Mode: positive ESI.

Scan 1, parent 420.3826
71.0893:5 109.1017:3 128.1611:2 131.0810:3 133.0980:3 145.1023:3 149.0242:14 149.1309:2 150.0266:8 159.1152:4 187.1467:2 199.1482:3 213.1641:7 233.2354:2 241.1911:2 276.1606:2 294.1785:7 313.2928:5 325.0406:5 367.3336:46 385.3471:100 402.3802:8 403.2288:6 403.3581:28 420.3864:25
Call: The ion is C27H50NO2+. Another ion of the same compound would help confirm this. Observed at 267 s.
Peaks: 213.1641 C16H21+; 367.3336 C27H43+ loss of 2 H2O + NH3; 385.3471 C27H45O+ loss of H2O + NH3; 403.3581 C27H47O2+ loss of NH3; 420.3864 C27H50NO2+ (precursor)

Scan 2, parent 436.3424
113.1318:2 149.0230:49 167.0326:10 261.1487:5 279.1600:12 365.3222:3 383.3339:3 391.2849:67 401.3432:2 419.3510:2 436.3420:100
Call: Ion C26H46NO4+, likely [M+NH4]+ of C26H42O4; structure open. Observed at 244 s.
Peaks: 149.0230 C8H5O3+; 279.1600 C16H23O4+ loss of C10H23N; 391.2849 C24H39O4+ loss of C2H7N; 436.3420 C26H46NO4+ (precursor)

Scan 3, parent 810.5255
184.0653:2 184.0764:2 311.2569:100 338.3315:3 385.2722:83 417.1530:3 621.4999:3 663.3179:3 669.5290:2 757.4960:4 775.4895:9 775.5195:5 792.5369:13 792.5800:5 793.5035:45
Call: Ion C44H77NO10P+, likely [M+NH4]+ of C44H73O10P; structure open. Observed at 273 s.
Peaks: 311.2569 C19H35O3+; 775.4895 C44H72O9P+ loss of H2O + NH3; 793.5035 C44H74O10P+ loss of NH3

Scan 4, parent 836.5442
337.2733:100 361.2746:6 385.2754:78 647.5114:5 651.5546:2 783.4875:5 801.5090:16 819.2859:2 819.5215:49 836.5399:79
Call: The ion is C46H79NO10P+. Likely class: Glycerophospholipids. Observed at 286 s.
Peaks: 337.2733 C21H37O3+; 361.2746 C23H37O3+; 801.5090 C46H74O9P+ loss of H2O + NH3; 836.5399 C46H79NO10P+ (precursor)

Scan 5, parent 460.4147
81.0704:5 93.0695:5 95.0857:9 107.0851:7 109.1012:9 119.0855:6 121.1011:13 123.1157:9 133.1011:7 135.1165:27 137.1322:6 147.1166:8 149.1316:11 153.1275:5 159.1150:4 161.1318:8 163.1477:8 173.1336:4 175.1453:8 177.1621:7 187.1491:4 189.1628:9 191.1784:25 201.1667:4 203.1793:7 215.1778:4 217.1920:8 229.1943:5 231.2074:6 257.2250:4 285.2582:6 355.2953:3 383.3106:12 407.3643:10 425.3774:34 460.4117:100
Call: Ion C30H54NO2+, likely [M+NH4]+ of C30H50O2; structure open. Observed at 282 s.
Candidates for C30H50O2 [M+NH4]+, with the chance of each: 11% diepoxysqualene, CC(=CCCC=C(C)CCC=C(C)CCC1OC1(C)C)CCC=C(C)CCC1OC1(C)C; 4% CC(=CCCC=C(C)CCC1OC1(C)C)CCC=C(C)CCC=C(C)CCC1OC1(C)C; 3% Lup-20(29)-ene-2alpha,3beta-diol, C=C(C)C1CCC2(C)CCC3(C)C(CCC4C5(C)CC(O)C(O)C(C)(C)C5CCC43C)C12; 82% other
Peaks: 81.0704 C6H9+; 93.0695 C7H9+; 95.0857 C7H11+; 107.0851 C8H11+; 109.1012 C8H13+; 119.0855 C9H11+; 121.1011 C9H13+; 123.1157 C9H15+; 133.1011 C10H13+; 135.1165 C10H15+; 137.1322 C10H17+; 147.1166 C11H15+; 149.1316 C11H17+; 153.1275 C10H17O+; 161.1318 C12H17+; 163.1477 C12H19+; 189.1628 C14H21+; 191.1784 C14H23+; 203.1793 C15H23+; 229.1943 C17H25+; 257.2250 C19H29+; 285.2582 C21H33+ loss of C9H21NO2; 425.3774 C30H49O+ loss of H2O + NH3; 460.4117 C30H54NO2+ (precursor)

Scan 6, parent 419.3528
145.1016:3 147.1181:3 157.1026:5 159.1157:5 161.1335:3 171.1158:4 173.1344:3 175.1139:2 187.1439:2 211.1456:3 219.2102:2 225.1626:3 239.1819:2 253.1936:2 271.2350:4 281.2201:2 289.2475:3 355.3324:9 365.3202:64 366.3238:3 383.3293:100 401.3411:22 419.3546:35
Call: Ion C27H47O3+, likely [M+H]+ of C27H46O3; structure open. Likely class: Steroids and steroid derivatives. Observed at 241 s.
Peaks: 159.1157 C12H15+; 171.1158 C13H15+; 365.3202 C27H41+ loss of 3 H2O; 383.3293 C27H43O+ loss of 2 H2O; 401.3411 C27H45O2+ loss of H2O; 419.3546 C27H47O3+ (precursor)

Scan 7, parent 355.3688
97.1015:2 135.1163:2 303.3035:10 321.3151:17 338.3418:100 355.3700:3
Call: Tentative composition C22H47N2O+. Observed at 272 s.
Peaks: 338.3418 C22H44NO+ loss of NH3; 355.3700 C22H47N2O+ (precursor)

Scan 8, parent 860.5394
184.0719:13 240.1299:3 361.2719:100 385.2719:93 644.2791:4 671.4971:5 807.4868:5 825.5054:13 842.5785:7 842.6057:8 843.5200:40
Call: Tentative composition C48H79NO10P+. Observed at 283 s.
Peaks: 184.0719 C9H12O4+•; 361.2719 C23H37O3+; 825.5054 C48H74O9P+ loss of H2O + NH3; 843.5200 C48H76O10P+ loss of NH3

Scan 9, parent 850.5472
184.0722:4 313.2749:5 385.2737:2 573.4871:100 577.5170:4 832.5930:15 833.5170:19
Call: PI 34:3, C43H77O13P, [M+NH4]+; phosphatidylinositol by its class-specific fragments. Observed at 306 s.
Peaks: 313.2749 C19H37O3+; 573.4871 C37H65O4+; 833.5170 C43H78O13P+ loss of NH3

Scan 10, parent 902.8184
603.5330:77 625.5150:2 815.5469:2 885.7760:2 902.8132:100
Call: triacylglycerol; TG 54:3; C57H104O6; [M+NH4]+. Observed at 243 s.
Peaks: 603.5330 C39H71O4+; 902.8132 C57H108NO6+ (precursor)

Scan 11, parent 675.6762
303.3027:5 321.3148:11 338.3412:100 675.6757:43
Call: The ion is C44H87N2O2+. Observed at 270 s.
Peaks: 303.3027 C22H39+; 321.3148 C22H41O+; 338.3412 C22H44NO+; 675.6757 C44H87N2O2+ (precursor)

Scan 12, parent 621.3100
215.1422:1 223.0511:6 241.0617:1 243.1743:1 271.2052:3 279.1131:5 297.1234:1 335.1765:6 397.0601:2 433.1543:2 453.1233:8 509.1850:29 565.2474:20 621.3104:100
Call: Ion C33H51O7P2+, likely [M+H]+ of C33H50O7P2; structure open. Observed at 290 s.
Candidates for C33H50O7P2 [M+H]+, with the chance of each: 30% CC(C)(C)c1ccc(OP2OCC3(CO2)COP(=O)(Oc2ccc(C(C)(C)C)cc2C(C)(C)C)OC3)c(C(C)(C)C)c1; 4% CC(C)(C)c1ccc(OP2(=O)OCC3(CO2)COP(=O)(c2ccc(C(C)(C)C)cc2C(C)(C)C)OC3)c(C(C)(C)C)c1 (in silico); 66% other
Peaks: 215.1422 C15H19O+; 223.0511 C11H12O3P+; 271.2052 C19H27O+; 335.1765 C19H28O3P+; 397.0601 C17H19O7P2+; 433.1543 C19H31O7P2+ loss of C14H20; 453.1233 C21H27O7P2+ loss of C12H24; 509.1850 C25H35O7P2+ loss of C8H16; 565.2474 C29H43O7P2+ loss of C4H8; 621.3104 C33H51O7P2+ (precursor)

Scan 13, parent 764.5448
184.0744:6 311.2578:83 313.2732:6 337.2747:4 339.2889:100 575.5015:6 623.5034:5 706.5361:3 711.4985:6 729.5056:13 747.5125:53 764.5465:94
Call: Tentative composition C40H79NO10P+. Observed at 308 s.
Peaks: 184.0744 C12H10NO+; 311.2578 C19H35O3+; 313.2732 C19H37O3+; 337.2747 C21H37O3+; 339.2889 C21H39O3+; 575.5015 C37H67O4+ loss of C3H12NO6P; 711.4985 C40H72O8P+ loss of 2 H2O + NH3; 729.5056 C40H74O9P+ loss of H2O + NH3; 747.5125 C40H76O10P+ loss of NH3; 764.5465 C40H79NO10P+ (precursor)

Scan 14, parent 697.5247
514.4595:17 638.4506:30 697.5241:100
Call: Lipid SM 32:1;O2 (C37H75N2O6P, [M+Na]+); chains and positions are not fixed. Observed at 308 s.
Peaks: 638.4506 C34H66NNaO6P+ loss of C3H9N; 697.5241 C37H75N2NaO6P+ (precursor)

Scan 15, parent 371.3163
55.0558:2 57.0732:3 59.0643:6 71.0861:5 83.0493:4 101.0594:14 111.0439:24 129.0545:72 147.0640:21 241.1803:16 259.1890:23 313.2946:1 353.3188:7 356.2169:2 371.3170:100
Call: Di(2-ethylhexyl) adipate, C22H42O4, [M+H]+, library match (level 2). SMILES CCCCC(CC)COC(=O)CCCCC(=O)OCC(CC)CCCC. Observed at 254 s.
Peaks: 71.0861 C5H11+; 83.0493 C5H7O+; 101.0594 C5H9O2+; 111.0439 C6H7O2+; 129.0545 C6H9O3+; 147.0640 C6H11O4+; 241.1803 C14H25O3+ (*C(=O)CCCCC(=O)OCC(CC)CCCC); 259.1890 C14H27O4+ (*OC(=O)CCCCC(=O)OCC(CC)CCCC); 371.3170 C22H43O4+ (precursor)

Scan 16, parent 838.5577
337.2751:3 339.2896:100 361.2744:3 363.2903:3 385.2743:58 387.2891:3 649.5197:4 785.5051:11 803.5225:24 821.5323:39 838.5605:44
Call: Tentative composition C46H81NO10P+. Observed at 313 s.
Peaks: 339.2896 C21H39O3+; 385.2743 C25H37O3+; 803.5225 C46H76O9P+ loss of H2O + NH3; 821.5323 C46H78O10P+ loss of NH3; 838.5605 C46H81NO10P+ (precursor)

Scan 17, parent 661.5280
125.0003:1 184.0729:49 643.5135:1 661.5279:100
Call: [M+H]+ of SM 31:1;O2, C36H73N2O6P (rule-based lipid annotation). Observed at 283 s.
Peaks: 184.0729 C5H15NO4P+; 661.5279 C36H74N2O6P+ (precursor)

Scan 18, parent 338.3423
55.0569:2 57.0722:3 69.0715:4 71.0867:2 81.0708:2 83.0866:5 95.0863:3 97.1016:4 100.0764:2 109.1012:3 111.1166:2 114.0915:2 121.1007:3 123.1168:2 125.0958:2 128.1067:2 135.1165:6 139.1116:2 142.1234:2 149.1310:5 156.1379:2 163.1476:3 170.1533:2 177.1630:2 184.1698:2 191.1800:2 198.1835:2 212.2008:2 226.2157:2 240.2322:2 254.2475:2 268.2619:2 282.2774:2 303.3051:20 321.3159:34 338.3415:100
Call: The ion is C22H44NO+. Observed at 269 s.
Peaks: 95.0863 C7H11+; 97.1016 C7H13+; 100.0764 C5H10NO+; 109.1012 C8H13+; 111.1166 C8H15+; 114.0915 C6H12NO+; 121.1007 C9H13+; 123.1168 C9H15+; 125.0958 C8H13O+; 128.1067 C7H14NO+; 135.1165 C10H15+; 139.1116 C9H15O+ loss of C13H29N; 142.1234 C8H16NO+ loss of C14H28; 156.1379 C9H18NO+ loss of C13H26; 163.1476 C12H19+ loss of C10H25NO; 170.1533 C10H20NO+ loss of C12H24; 177.1630 C13H21+ loss of C9H23NO; 184.1698 C11H22NO+ loss of C11H22; 212.2008 C13H26NO+ loss of C9H18; 226.2157 C14H28NO+ loss of C8H16; 240.2322 C15H30NO+ loss of C7H14; 254.2475 C16H32NO+ loss of C6H12; 268.2619 C17H34NO+ loss of C5H10; 282.2774 C18H36NO+ loss of C4H8; 303.3051 C22H39+ loss of H2O + NH3; 321.3159 C22H41O+ loss of NH3; 338.3415 C22H44NO+ (precursor)

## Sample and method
Source: Homo sapiens
Dose: 200 uM
Method: positive mode QTOF
Strain: HuH-7_Lok
Material: cells
Time: 24 hours
Medium: delipidated serum DMEM
Treatment: BSA-oleic acid
Genotype: mock
Project: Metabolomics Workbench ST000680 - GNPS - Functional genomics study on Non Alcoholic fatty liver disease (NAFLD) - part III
